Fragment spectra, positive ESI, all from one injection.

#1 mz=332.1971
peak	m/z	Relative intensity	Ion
1	105.0350	83
2	130.0640	82	C9H8N+
3	132.0797	179	C9H10N+
4	143.0732	241	C10H9N+•
5	144.0790	153
6	146.0591	68	C9H8NO+ (loss of C9H18N2O2)
7	149.0584	326	C9H9O2+ (loss of C9H17N3O)
8	150.0640	75
9	159.0915	247	C10H11N2+ (loss of C8H15NO3)
10	172.1104	90
11	174.0901	304	C11H12NO+ (loss of C7H14N2O2)
12	216.1023	999	C13H14NO2+ (loss of C5H12N2O)
13	217.1043	242
14	233.1275	108	C13H17N2O2+ (loss of C5H9NO)
Call: Likely formula C18H25N3O3 ([M+H]+, ion C18H26N3O3+). Likely class: Carboxylic acids and derivatives. Observed at 4.3 min.
Structure candidates for C18H25N3O3 [M+H]+, most likely first: 0.22 CCOC(=O)C(Cc1c[nH]c2ccccc12)NC(=O)C(N)C(C)C (in silico) | 0.78 not listed

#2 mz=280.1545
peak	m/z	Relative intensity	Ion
1	91.0554	65
2	119.0500	140
3	120.0510	42
4	123.0441	269	C7H7O2+ (loss of C8H15NO2)
5	136.0744	999	C8H10NO+ tyrosine immonium
6	137.0795	59
7	147.0416	117
8	165.0549	324	C9H9O3+ (piece *C(Cc1ccc(O)cc1)C(=O)O)
9	182.0807	66	C9H12NO3+ (loss of C6H10O)
Call: C15H21NO4, [M+H]+, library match (level 2). SMILES CCCCCC(=O)NC(Cc1ccc(O)cc1)C(=O)O. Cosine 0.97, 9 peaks. Observed at 4.4 min.

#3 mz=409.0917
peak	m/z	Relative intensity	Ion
1	320.0677	19
2	348.0625	124	C20H12O6+•
3	349.0712	24	C20H13O6+ (loss of C2H4O2)
4	351.0507	55	C19H11O7+ (loss of C3H6O)
5	364.0571	76	C20H12O7+•
6	365.0643	50	C20H13O7+ (loss of C2H4O)
7	366.0691	30
8	377.0662	21	C21H13O7+ (loss of CH4O)
9	379.0451	30	C20H11O8+ (loss of C2H6)
10	380.0532	19
11	393.0612	470	C21H13O8+ (loss of CH4)
12	394.0653	218
13	395.0722	46
14	409.0922	999	C22H17O8+ precursor
Call: Best ion formula, uncertain: C22H17O8+. Observed at 4.6 min.

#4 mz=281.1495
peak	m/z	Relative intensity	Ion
1	147.0910	512	C9H11N2+ (loss of C5H10O4)
2	148.0951	72
3	161.1069	449	C10H13N2+ (loss of C4H8O4)
4	162.1116	102
5	175.0872	182
6	189.1025	140	C11H13N2O+ (loss of C3H8O3)
7	193.0961	85	C10H13N2O2+ (loss of C4H8O2)
8	207.1119	352	C11H15N2O2+ (loss of C3H6O2)
9	208.1137	41
10	217.0965	188	C12H13N2O2+ (loss of C2H8O2)
11	235.1073	999	C12H15N2O3+ (loss of C2H6O)
12	235.1436	51	C13H19N2O2+ (loss of CH2O2)
13	236.1102	127
14	263.1375	91	C14H19N2O3+ (loss of H2O)
Call: Likely formula C14H20N2O4 ([M+H]+, ion C14H21N2O4+). Observed at 4.7 min.

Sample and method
Source given for the study: food metagenome
Mass spectrometer: maXis
Extract: ethanol
Material: food and beverage
Method: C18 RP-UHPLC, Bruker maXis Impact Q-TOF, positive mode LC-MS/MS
Title: Global Foodomics dataset 3500
